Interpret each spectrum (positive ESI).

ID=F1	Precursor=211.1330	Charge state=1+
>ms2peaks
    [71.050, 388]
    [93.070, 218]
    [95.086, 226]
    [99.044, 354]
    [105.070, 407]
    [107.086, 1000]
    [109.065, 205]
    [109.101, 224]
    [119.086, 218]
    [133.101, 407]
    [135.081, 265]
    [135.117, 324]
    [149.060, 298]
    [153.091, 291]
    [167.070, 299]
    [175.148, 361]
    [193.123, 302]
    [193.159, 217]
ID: Ion formula C12H19O3+; adduct and structure open. Estimated probability 1.00. RT 3.4 min.

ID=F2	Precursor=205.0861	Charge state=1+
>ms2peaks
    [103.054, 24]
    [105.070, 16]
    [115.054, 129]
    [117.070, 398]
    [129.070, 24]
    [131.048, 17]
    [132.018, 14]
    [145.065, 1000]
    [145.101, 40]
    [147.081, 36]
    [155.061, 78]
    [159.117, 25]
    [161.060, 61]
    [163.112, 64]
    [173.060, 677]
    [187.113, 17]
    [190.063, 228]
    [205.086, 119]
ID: Assigned ions: 173.060 C11H9O2+, 145.065 C10H9O+, 117.070 C9H9+. Level 3: related to the [M+H-H2O]+ ion of Sinapyl alcohol, COc1cc(C=CCO)cc(OC)c1O, with +C (+12.0000 Da). Ion formula C12H13O3+. The scaffold is a hypothesis. RT 3.4 min.

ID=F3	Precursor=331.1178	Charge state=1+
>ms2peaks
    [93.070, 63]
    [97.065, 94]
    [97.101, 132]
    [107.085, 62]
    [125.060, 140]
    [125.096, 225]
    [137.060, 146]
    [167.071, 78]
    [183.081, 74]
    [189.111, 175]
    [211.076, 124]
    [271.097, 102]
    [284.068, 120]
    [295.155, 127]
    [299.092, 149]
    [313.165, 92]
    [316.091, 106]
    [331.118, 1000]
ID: Peaks explained: 299.092 C17H15O5+, 137.060 C8H9O2+, 125.096 C8H13O+, 125.060 C7H9O2+. Ion formula C18H19O6+; adduct and structure open. Estimated probability 0.99. RT 3.4 min.

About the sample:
Sample origin: Homo sapiens
MS platform: Q Exactive
Material: skin swab
Data set: Pharm vs Control Skin study
Keywords: Skin, Metabolomics, Drugs
